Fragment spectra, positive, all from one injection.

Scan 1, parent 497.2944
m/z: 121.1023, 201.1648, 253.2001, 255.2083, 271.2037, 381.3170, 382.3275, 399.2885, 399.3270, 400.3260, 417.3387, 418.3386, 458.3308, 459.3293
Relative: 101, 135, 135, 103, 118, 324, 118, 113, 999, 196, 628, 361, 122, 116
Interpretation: The ion is C27H45O6S+. RT 4.1 min.
Assigned peaks: 121.1023 = C9H13+; 201.1648 = C15H21+; 253.2001 = C16H29S+; 381.3170 = C24H45OS+; 399.2885 = C26H39O3+ (CH6O3S lost); 399.3270 = C27H43O2+ (H2O4S lost); 417.3387 = C27H45O3+ (SO3 lost)

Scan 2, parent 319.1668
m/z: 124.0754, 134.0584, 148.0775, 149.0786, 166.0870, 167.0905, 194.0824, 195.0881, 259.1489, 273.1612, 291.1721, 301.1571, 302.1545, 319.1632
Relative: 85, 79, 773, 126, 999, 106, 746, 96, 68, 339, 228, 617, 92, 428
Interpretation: C17H23N2O4+; most likely C17H22N2O4 as [M+H]+. No structure assigned. RT 3.2 min.
Assigned peaks: 124.0754 = C7H10NO+; 148.0775 = C9H10NO+; 166.0870 = C9H12NO2+; 194.0824 = C10H12NO3+; 273.1612 = C16H21N2O2+ (CH2O2 lost); 291.1721 = C16H23N2O3+ (CO lost); 301.1571 = C17H21N2O3+ (H2O lost); 319.1632 = C17H23N2O4+ precursor

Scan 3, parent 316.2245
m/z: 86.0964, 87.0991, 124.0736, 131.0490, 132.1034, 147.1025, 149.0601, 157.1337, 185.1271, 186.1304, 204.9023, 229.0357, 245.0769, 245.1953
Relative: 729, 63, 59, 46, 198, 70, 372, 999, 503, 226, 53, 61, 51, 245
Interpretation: C15H30N3O4+; most likely C15H29N3O4 as [M+H]+. No structure assigned. RT 2.6 min.
Possible structures for C15H29N3O4 [M+H]+ (probability): 7% Ala-Leu-Leu, CC(C)CC(NC(=O)C(CC(C)C)NC(=O)C(C)N)C(=O)O; 4% Ala-Ile-Leu, CCC(C)C(NC(=O)C(C)N)C(=O)NC(CC(C)C)C(=O)O; 4% Ala-Ile-Ile, CCC(C)C(NC(=O)C(NC(=O)C(C)N)C(C)CC)C(=O)O; 4% Ala-Leu-Ile, CCC(C)C(NC(=O)C(CC(C)C)NC(=O)C(C)N)C(=O)O; 81% other
Assigned peaks: 86.0964 = C5H12N+; 131.0490 = C9H7O+; 132.1034 = C6H14NO2+; 147.1025 = C7H15O3+; 149.0601 = C9H9O2+; 157.1337 = C8H17N2O+

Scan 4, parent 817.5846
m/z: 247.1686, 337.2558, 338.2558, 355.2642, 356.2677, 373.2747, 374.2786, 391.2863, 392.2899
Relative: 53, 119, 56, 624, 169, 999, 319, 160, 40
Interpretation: The ion is C48H81O10+. Class: Steroids and steroid derivatives. RT 3.7 min.
Possible structures for C24H40O5 [2M+H]+ (probability): 30% cholic acid, CC(CCC(=O)O)C1CCC2C3C(O)CC4CC(O)CCC4(C)C3CC(O)C12C; 70% other
Assigned peaks: 247.1686 = C16H23O2+; 337.2558 = C24H33O+; 355.2642 = C24H35O2+; 373.2747 = C24H37O3+; 391.2863 = C24H39O4+

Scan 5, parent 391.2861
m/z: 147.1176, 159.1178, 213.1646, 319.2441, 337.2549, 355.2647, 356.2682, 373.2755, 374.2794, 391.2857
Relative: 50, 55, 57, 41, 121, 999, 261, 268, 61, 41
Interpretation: The ion is C24H39O4+. Class: Steroids and steroid derivatives. RT 4.0 min.
Assigned peaks: 147.1176 = C11H15+; 159.1178 = C12H15+; 213.1646 = C16H21+; 319.2441 = C24H31+ (H8O4 lost); 337.2549 = C24H33O+ (3 H2O lost); 355.2647 = C24H35O2+ (2 H2O lost); 373.2755 = C24H37O3+ (H2O lost); 391.2857 = C24H39O4+ precursor

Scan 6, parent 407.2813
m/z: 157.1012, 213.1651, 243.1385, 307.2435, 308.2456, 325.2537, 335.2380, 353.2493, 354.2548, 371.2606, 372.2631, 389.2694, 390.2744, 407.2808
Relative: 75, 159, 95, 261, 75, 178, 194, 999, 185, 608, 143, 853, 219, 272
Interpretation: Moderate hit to 3-alpha-7-beta-12-keto, CC(CCC(=O)O)C1CCC2C3C(O)CC4CC(O)CCC4(C)C3CC(=O)C12C; C24H38O5 as [M+H]+. The formula is firmer than the structure. (Lipids and lipid-like molecules > Steroids and steroid derivatives). RT 3.8 min.
Assigned peaks: 157.1012 = C12H13+; 213.1651 = C16H21+; 307.2435 = C23H31+; 325.2537 = C23H33O+ (CH6O4 lost); 335.2380 = C24H31O+ (H8O4 lost); 353.2493 = C24H33O2+ (3 H2O lost); 371.2606 = C24H35O3+ (2 H2O lost); 389.2694 = C24H37O4+ (H2O lost); 407.2808 = C24H39O5+ precursor

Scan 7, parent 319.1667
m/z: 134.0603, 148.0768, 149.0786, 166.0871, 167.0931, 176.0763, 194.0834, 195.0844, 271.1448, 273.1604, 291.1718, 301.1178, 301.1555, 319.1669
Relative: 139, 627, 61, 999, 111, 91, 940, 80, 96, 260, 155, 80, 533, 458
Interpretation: C17H23N2O4+; most likely C17H22N2O4 as [M+H]+. No structure assigned. RT 3.2 min.
Assigned peaks: 134.0603 = C8H8NO+; 148.0768 = C9H10NO+; 166.0871 = C9H12NO2+; 194.0834 = C10H12NO3+; 271.1448 = C16H19N2O2+ (CH4O2 lost); 273.1604 = C16H21N2O2+ (CH2O2 lost); 291.1718 = C16H23N2O3+ (CO lost); 301.1555 = C17H21N2O3+ (H2O lost); 319.1669 = C17H23N2O4+ precursor

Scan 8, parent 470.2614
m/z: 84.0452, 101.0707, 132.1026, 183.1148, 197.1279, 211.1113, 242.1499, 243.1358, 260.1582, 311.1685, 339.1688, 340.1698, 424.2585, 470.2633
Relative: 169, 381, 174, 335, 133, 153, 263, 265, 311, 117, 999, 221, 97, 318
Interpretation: C21H36N5O7+; most likely C21H35N5O7 as [M+H]+. No structure assigned. Class: Polypeptides. RT 2.8 min.
Possible structures for C21H35N5O7 [M+H]+ (probability): 12% CC(C)CC(NC(=O)C(CCC(N)=O)NC(=O)C(NC(=O)C1CCC(=O)N1)C(C)C)C(=O)O (in silico); 7% CCC(C)C(NC(=O)C(CCC(N)=O)NC(=O)C(NC(=O)C1CCC(=O)N1)C(C)C)C(=O)O (in silico); 81% other
Assigned peaks: 84.0452 = C4H6NO+; 101.0707 = C4H9N2O+; 132.1026 = C6H14NO2+; 183.1148 = C9H15N2O2+; 242.1499 = C11H20N3O3+; 243.1358 = C11H19N2O4+; 424.2585 = C20H34N5O5+ (CH2O2 lost); 470.2633 = C21H36N5O7+ precursor

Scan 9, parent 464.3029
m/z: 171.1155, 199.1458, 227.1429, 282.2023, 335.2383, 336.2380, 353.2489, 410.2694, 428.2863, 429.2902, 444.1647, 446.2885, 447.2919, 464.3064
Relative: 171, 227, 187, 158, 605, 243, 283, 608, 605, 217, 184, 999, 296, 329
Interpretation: The ion is C26H42NO6+. Class: Steroids and steroid derivatives. RT 3.8 min.
Possible structures for C26H41NO6 [M+H]+ (probability): 39% 7-oxo-glycodeoxycholate, CC(CCC(=O)NCC(=O)O)C1CCC2C3C(=O)CC4CC(O)CCC4(C)C3CC(O)C12C; 61% other
Assigned peaks: 227.1429 = C16H19O+; 335.2383 = C24H31O+; 336.2380 = C16H34NO6+; 353.2489 = C24H33O2+; 410.2694 = C26H36NO3+ (3 H2O lost); 446.2885 = C26H40NO5+ (H2O lost); 464.3064 = C26H42NO6+ precursor

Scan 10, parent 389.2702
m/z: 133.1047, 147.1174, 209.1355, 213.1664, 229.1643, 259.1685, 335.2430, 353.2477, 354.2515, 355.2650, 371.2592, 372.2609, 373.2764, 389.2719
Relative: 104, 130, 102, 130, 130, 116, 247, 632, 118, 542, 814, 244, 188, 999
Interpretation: The ion is C24H37O4+. Class: Steroids and steroid derivatives. RT 4.0 min.
Assigned peaks: 147.1174 = C11H15+; 209.1355 = C16H17+; 213.1664 = C16H21+; 259.1685 = C17H23O2+; 353.2477 = C24H33O2+ (2 H2O lost); 371.2592 = C24H35O3+ (H2O lost); 389.2719 = C24H37O4+ precursor

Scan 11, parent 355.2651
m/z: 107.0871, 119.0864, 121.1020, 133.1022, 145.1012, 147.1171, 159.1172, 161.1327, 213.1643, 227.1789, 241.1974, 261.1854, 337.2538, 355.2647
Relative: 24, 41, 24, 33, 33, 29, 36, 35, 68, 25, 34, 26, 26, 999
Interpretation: The ion is C24H35O2+. Class: Steroids and steroid derivatives. Possibly formed in the source. RT 4.0 min.
Assigned peaks: 107.0871 = C8H11+; 119.0864 = C9H11+; 121.1020 = C9H13+; 133.1022 = C10H13+; 145.1012 = C11H13+; 147.1171 = C11H15+; 159.1172 = C12H15+; 161.1327 = C12H17+; 213.1643 = C16H21+; 227.1789 = C17H23+; 241.1974 = C18H25+; 261.1854 = C17H25O2+ (C7H10 lost); 337.2538 = C24H33O+ (H2O lost); 355.2647 = C24H35O2+ precursor

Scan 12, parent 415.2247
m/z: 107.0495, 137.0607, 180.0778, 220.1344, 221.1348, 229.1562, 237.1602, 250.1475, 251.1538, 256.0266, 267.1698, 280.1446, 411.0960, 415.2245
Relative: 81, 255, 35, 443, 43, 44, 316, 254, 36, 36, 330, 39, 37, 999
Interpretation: C23H31N2O5+; most likely C23H30N2O5 as [M+H]+. No structure assigned. Class: Phenols. RT 3.1 min.
Possible structures for C23H30N2O5 [M+H]+ (probability): 20% COc1cc(CCC(=O)NCCCCNC(=O)CCc2ccc(O)cc2)ccc1O (in silico); 80% other
Assigned peaks: 107.0495 = C7H7O+; 137.0607 = C8H9O2+; 220.1344 = C13H18NO2+; 229.1562 = C11H21N2O3+; 237.1602 = C13H21N2O2+; 267.1698 = C14H23N2O3+; 415.2245 = C23H31N2O5+ precursor

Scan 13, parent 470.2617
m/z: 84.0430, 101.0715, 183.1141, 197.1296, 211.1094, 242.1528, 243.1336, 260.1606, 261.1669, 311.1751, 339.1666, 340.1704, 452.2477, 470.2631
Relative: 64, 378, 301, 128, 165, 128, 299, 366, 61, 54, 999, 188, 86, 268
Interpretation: C21H36N5O7+; most likely C21H35N5O7 as [M+H]+. No structure assigned. Class: Polypeptides. RT 2.8 min.
Possible structures for C21H35N5O7 [M+H]+ (probability): 12% CC(C)CC(NC(=O)C(CCC(N)=O)NC(=O)C(NC(=O)C1CCC(=O)N1)C(C)C)C(=O)O (in silico); 7% CCC(C)C(NC(=O)C(CCC(N)=O)NC(=O)C(NC(=O)C1CCC(=O)N1)C(C)C)C(=O)O (in silico); 81% other
Assigned peaks: 101.0715 = C4H9N2O+; 183.1141 = C9H15N2O2+; 197.1296 = C10H17N2O2+; 211.1094 = C10H15N2O3+; 260.1606 = C11H22N3O4+; 339.1666 = C15H23N4O5+; 470.2631 = C21H36N5O7+ precursor

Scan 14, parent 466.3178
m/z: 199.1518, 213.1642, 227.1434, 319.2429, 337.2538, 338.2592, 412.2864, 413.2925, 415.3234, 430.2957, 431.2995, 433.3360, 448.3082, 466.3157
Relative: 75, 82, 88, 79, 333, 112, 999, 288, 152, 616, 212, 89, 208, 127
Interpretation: Neutral formula C26H43NO6 ([M+H]+); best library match glycocholic acid, SMILES CC(CCC(=O)NCC(=O)O)C1CCC2C3C(O)CC4CC(O)CCC4(C)C3CC(O)C12C. Regioisomers cannot be ruled out by MS2. (Lipids and lipid-like molecules / Steroids and steroid derivatives). RT 4.2 min.
Assigned peaks: 213.1642 = C16H21+; 227.1434 = C16H19O+; 319.2429 = C24H31+; 337.2538 = C24H33O+; 412.2864 = C26H38NO3+ (3 H2O lost); 430.2957 = C26H40NO4+ (2 H2O lost); 448.3082 = C26H42NO5+ (H2O lost); 466.3157 = C26H44NO6+ precursor

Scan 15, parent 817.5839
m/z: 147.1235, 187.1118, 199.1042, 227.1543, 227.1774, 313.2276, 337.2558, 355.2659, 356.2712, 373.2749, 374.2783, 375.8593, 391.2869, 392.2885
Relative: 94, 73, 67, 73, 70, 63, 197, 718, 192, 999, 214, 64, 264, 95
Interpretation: The ion is C48H81O10+. RT 3.7 min.
Assigned peaks: 187.1118 = C13H15O+; 337.2558 = C24H33O+; 355.2659 = C24H35O2+; 373.2749 = C24H37O3+; 391.2869 = C24H39O4+

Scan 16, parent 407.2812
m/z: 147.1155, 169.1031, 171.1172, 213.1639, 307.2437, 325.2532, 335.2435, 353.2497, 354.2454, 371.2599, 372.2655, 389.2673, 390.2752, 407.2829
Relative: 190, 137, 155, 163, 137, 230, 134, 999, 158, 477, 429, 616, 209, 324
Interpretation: The ion is C24H39O5+. RT 3.6 min.
Assigned peaks: 169.1031 = C13H13+; 171.1172 = C13H15+; 213.1639 = C16H21+; 307.2437 = C23H31+; 325.2532 = C23H33O+ (CH6O4 lost); 353.2497 = C24H33O2+ (3 H2O lost); 371.2599 = C24H35O3+ (2 H2O lost); 389.2673 = C24H37O4+ (H2O lost); 407.2829 = C24H39O5+ precursor

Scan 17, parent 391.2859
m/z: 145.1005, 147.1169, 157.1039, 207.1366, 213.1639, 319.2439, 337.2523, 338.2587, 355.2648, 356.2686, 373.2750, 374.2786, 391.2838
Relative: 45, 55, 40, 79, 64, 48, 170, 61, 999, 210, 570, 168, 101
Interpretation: The ion is C24H39O4+. Class: Steroids and steroid derivatives. RT 3.7 min.
Assigned peaks: 145.1005 = C11H13+; 147.1169 = C11H15+; 213.1639 = C16H21+; 319.2439 = C24H31+ (H8O4 lost); 337.2523 = C24H33O+ (3 H2O lost); 355.2648 = C24H35O2+ (2 H2O lost); 373.2750 = C24H37O3+ (H2O lost); 391.2838 = C24H39O4+ precursor

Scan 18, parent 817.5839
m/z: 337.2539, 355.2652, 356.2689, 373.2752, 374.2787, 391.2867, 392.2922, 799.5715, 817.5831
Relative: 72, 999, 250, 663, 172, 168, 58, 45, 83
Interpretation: The ion is C48H81O10+. Class: Steroids and steroid derivatives. RT 4.0 min.
Possible structures for C24H40O5 [2M+H]+ (probability): 30% cholic acid, CC(CCC(=O)O)C1CCC2C3C(O)CC4CC(O)CCC4(C)C3CC(O)C12C; 70% other
Assigned peaks: 337.2539 = C24H33O+; 355.2652 = C24H35O2+; 373.2752 = C24H37O3+; 391.2867 = C24H39O4+; 799.5715 = C48H79O9+ (H2O lost); 817.5831 = C48H81O10+ precursor

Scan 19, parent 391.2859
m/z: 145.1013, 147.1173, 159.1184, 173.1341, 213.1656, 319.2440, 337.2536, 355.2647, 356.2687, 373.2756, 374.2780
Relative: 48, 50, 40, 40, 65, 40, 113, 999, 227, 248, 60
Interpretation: The ion is C24H39O4+. Class: Steroids and steroid derivatives. RT 3.9 min.
Assigned peaks: 145.1013 = C11H13+; 147.1173 = C11H15+; 159.1184 = C12H15+; 173.1341 = C13H17+; 213.1656 = C16H21+; 319.2440 = C24H31+ (H8O4 lost); 337.2536 = C24H33O+ (3 H2O lost); 355.2647 = C24H35O2+ (2 H2O lost); 373.2756 = C24H37O3+ (H2O lost)

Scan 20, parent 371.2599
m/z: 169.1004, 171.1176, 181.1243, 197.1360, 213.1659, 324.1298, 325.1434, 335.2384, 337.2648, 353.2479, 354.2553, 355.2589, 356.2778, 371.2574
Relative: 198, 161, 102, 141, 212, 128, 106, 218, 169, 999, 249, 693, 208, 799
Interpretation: The ion is C24H35O3+. Possibly formed in the source. RT 3.6 min.
Assigned peaks: 169.1004 = C13H13+; 171.1176 = C13H15+; 181.1243 = C11H17O2+; 213.1659 = C16H21+; 335.2384 = C24H31O+ (2 H2O lost); 353.2479 = C24H33O2+ (H2O lost); 371.2574 = C24H35O3+ precursor

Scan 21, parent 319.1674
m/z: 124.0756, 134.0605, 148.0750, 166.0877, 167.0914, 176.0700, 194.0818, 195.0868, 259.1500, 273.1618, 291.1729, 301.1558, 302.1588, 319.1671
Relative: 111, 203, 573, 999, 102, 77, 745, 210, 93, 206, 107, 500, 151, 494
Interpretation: C17H23N2O4+; most likely C17H22N2O4 as [M+H]+. No structure assigned. RT 3.3 min.
Assigned peaks: 124.0756 = C7H10NO+; 134.0605 = C8H8NO+; 148.0750 = C9H10NO+; 166.0877 = C9H12NO2+; 176.0700 = C10H10NO2+; 194.0818 = C10H12NO3+; 273.1618 = C16H21N2O2+ (CH2O2 lost); 291.1729 = C16H23N2O3+ (CO lost); 301.1558 = C17H21N2O3+ (H2O lost); 319.1671 = C17H23N2O4+ precursor

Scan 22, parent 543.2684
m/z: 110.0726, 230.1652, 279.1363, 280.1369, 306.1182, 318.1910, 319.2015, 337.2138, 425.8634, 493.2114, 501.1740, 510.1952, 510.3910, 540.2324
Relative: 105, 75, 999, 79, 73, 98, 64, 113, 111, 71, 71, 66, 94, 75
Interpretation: Level 4: C33H35FN2O4 | [M+H]+. RT 2.4 min.
Assigned peaks: 279.1363 = C14H19N2O4+; 318.1910 = C19H25FNO2+; 337.2138 = C18H29N2O4+

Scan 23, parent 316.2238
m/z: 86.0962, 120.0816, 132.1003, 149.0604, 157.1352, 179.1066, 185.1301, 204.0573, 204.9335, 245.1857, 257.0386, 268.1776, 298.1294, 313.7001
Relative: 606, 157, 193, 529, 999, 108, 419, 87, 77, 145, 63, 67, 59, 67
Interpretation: C15H30N3O4+; most likely C15H29N3O4 as [M+H]+. No structure assigned. RT 2.6 min.
Possible structures for C15H29N3O4 [M+H]+ (probability): 7% Ala-Leu-Leu, CC(C)CC(NC(=O)C(CC(C)C)NC(=O)C(C)N)C(=O)O; 4% Ala-Ile-Leu, CCC(C)C(NC(=O)C(C)N)C(=O)NC(CC(C)C)C(=O)O; 4% Ala-Ile-Ile, CCC(C)C(NC(=O)C(NC(=O)C(C)N)C(C)CC)C(=O)O; 4% Ala-Leu-Ile, CCC(C)C(NC(=O)C(CC(C)C)NC(=O)C(C)N)C(=O)O; 81% other
Assigned peaks: 86.0962 = C5H12N+; 120.0816 = C8H10N+; 149.0604 = C9H9O2+; 157.1352 = C8H17N2O+; 185.1301 = C9H17N2O2+; 245.1857 = C12H25N2O3+ (C3H5NO lost)

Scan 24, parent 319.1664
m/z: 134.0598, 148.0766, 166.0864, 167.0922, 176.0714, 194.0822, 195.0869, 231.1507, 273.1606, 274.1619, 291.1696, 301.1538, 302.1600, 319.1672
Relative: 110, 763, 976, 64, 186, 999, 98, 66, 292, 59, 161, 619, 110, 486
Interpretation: C17H23N2O4+; most likely C17H22N2O4 as [M+H]+. No structure assigned. RT 3.3 min.
Assigned peaks: 134.0598 = C8H8NO+; 148.0766 = C9H10NO+; 166.0864 = C9H12NO2+; 176.0714 = C10H10NO2+; 194.0822 = C10H12NO3+; 231.1507 = C14H19N2O+ (C3H4O3 lost); 273.1606 = C16H21N2O2+ (CH2O2 lost); 291.1696 = C16H23N2O3+ (CO lost); 301.1538 = C17H21N2O3+ (H2O lost); 319.1672 = C17H23N2O4+ precursor

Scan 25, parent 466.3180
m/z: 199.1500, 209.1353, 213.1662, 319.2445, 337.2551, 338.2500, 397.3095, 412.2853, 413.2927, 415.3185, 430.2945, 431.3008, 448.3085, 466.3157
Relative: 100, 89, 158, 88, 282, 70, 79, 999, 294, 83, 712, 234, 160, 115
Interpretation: Level 3: C26H43NO6 | [M+H]+ | glycocholic acid or isomer | CC(CCC(=O)NCC(=O)O)C1CCC2C3C(O)CC4CC(O)CCC4(C)C3CC(O)C12C. Class: Lipids and lipid-like molecules / Steroids and steroid derivatives. RT 4.1 min.
Assigned peaks: 199.1500 = C15H19+; 209.1353 = C16H17+; 213.1662 = C16H21+; 319.2445 = C24H31+; 337.2551 = C24H33O+; 412.2853 = C26H38NO3+ (3 H2O lost); 413.2927 = C23H41O6+ (C3H3N lost); 430.2945 = C26H40NO4+ (2 H2O lost); 448.3085 = C26H42NO5+ (H2O lost); 466.3157 = C26H44NO6+ precursor

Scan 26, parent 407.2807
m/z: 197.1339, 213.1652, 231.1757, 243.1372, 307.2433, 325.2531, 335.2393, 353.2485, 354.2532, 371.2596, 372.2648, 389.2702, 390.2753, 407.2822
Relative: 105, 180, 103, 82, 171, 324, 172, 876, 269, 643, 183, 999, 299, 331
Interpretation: [M+H]+ of C24H38O5. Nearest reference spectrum 3-alpha-7-beta-12-keto, O=C1CC2C(C(O)CC3CC(O)CCC32C)C2CCC(C(C)CCC(=O)O)C12C; the fit is partial, so an isomer is as likely. Class: Lipids and lipid-like molecules / Steroids and steroid derivatives. RT 3.8 min.
Assigned peaks: 197.1339 = C15H17+; 213.1652 = C16H21+; 231.1757 = C16H23O+; 307.2433 = C23H31+; 325.2531 = C23H33O+ (CH6O4 lost); 335.2393 = C24H31O+ (H8O4 lost); 353.2485 = C24H33O2+ (3 H2O lost); 371.2596 = C24H35O3+ (2 H2O lost); 389.2702 = C24H37O4+ (H2O lost); 407.2822 = C24H39O5+ precursor

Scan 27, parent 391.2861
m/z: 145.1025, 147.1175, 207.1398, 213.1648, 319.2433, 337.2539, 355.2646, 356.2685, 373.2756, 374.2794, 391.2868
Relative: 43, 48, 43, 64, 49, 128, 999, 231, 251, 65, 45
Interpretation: The ion is C24H39O4+. Class: Steroids and steroid derivatives. RT 3.9 min.
Assigned peaks: 145.1025 = C11H13+; 147.1175 = C11H15+; 207.1398 = C13H19O2+; 213.1648 = C16H21+; 319.2433 = C24H31+ (H8O4 lost); 337.2539 = C24H33O+ (3 H2O lost); 355.2646 = C24H35O2+ (2 H2O lost); 373.2756 = C24H37O3+ (H2O lost); 391.2868 = C24H39O4+ precursor

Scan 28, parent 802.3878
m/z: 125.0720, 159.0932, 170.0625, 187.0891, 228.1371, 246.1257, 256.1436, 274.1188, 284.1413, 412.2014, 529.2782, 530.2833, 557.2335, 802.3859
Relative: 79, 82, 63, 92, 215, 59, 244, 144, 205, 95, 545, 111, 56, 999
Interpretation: C40H52N9O9+; most likely C40H51N9O9 as [M+H]+. No structure assigned. Class: Carboxylic acids and derivatives. RT 3.5 min.
Assigned peaks: 125.0720 = C6H9N2O+; 159.0932 = C10H11N2+; 170.0625 = C11H8NO+; 187.0891 = C11H11N2O+; 246.1257 = C13H16N3O2+; 802.3859 = C40H52N9O9+ precursor

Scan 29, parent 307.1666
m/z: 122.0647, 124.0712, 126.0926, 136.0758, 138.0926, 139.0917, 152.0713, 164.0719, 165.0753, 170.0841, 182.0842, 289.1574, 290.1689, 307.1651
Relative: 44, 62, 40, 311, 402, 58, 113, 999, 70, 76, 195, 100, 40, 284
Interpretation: The ion is C16H23N2O4+. RT 2.8 min.
Assigned peaks: 126.0926 = C7H12NO+; 136.0758 = C8H10NO+; 138.0926 = C8H12NO+; 152.0713 = C8H10NO2+; 164.0719 = C9H10NO2+; 289.1574 = C16H21N2O3+ (H2O lost); 307.1651 = C16H23N2O4+ precursor

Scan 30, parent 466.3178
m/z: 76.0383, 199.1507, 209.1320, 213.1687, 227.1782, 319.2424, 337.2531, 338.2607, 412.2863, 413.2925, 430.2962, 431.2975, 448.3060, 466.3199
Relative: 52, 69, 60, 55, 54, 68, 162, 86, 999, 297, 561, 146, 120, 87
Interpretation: [M+H]+ of C26H43NO6. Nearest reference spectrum glycocholic acid, CC(CCC(=O)NCC(=O)O)C1CCC2C3C(O)CC4CC(O)CCC4(C)C3CC(O)C12C; the fit is partial, so an isomer is as likely. Belongs to Lipids and lipid-like molecules / Steroids and steroid derivatives. RT 3.6 min.
Assigned peaks: 199.1507 = C15H19+; 209.1320 = C16H17+; 319.2424 = C24H31+; 337.2531 = C24H33O+; 412.2863 = C26H38NO3+ (3 H2O lost); 430.2962 = C26H40NO4+ (2 H2O lost); 448.3060 = C26H42NO5+ (H2O lost); 466.3199 = C26H44NO6+ precursor

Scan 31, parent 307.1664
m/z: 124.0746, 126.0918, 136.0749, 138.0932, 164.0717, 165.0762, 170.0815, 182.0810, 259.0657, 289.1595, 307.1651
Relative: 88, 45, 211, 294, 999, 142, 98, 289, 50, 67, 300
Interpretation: The ion is C16H23N2O4+. RT 2.8 min.
Assigned peaks: 126.0918 = C7H12NO+; 136.0749 = C8H10NO+; 138.0932 = C8H12NO+; 164.0717 = C9H10NO2+; 170.0815 = C8H12NO3+; 182.0810 = C9H12NO3+

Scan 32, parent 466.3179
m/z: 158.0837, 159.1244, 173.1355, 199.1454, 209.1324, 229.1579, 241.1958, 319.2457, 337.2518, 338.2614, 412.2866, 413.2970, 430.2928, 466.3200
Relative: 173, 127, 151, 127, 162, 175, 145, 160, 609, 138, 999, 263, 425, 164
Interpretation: glycocholic acid, CC(CCC(=O)NCC(=O)O)C1CCC2C3C(O)CC4CC(O)CCC4(C)C3CC(O)C12C or a close isomer (C26H43NO6, [M+H]+). Class: Steroids and steroid derivatives. RT 3.6 min.
Possible structures for C26H43NO6 [M+H]+ (probability): 48% glycocholic acid, CC(CCC(=O)NCC(=O)O)C1CCC2C3C(O)CC4CC(O)CCC4(C)C3CC(O)C12C; 7% CC(CCC(=O)NCC(=O)O)C1CCC2C3(O)CCC4CC(O)CCC4(C)C3CC(O)C12C; 6% glycohyocholic acid, CC(CCC(=O)NCC(=O)O)C1CCC2C3C(O)C(O)C4CC(O)CCC4(C)C3CCC12C; 3% CC(CCC(=O)NCC(=O)O)C1CCC2C3CC(O)C4CC(O)CCC4(C)C3CC(O)C12C; 36% other
Assigned peaks: 209.1324 = C16H17+; 229.1579 = C16H21O+; 241.1958 = C18H25+; 319.2457 = C24H31+; 337.2518 = C24H33O+; 412.2866 = C26H38NO3+ (3 H2O lost); 466.3200 = C26H44NO6+ precursor

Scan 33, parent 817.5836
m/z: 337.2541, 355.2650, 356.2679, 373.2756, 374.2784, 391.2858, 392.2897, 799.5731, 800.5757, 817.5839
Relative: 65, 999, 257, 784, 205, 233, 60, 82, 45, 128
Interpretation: The ion is C48H81O10+. Class: Steroids and steroid derivatives. RT 3.9 min.
Possible structures for C24H40O5 [2M+H]+ (probability): 30% cholic acid, CC(CCC(=O)O)C1CCC2C3C(O)CC4CC(O)CCC4(C)C3CC(O)C12C; 70% other
Assigned peaks: 337.2541 = C24H33O+; 355.2650 = C24H35O2+; 373.2756 = C24H37O3+; 391.2858 = C24H39O4+; 799.5731 = C48H79O9+ (H2O lost); 817.5839 = C48H81O10+ precursor

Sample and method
Source: Homo sapiens
Acquired on: impact
Extract: ethanol-water (9:1)
Material: feces
Method: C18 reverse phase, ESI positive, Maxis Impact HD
Time: day 18
Clinical group: healthy
Project: Malawi Legume Study
MassIVE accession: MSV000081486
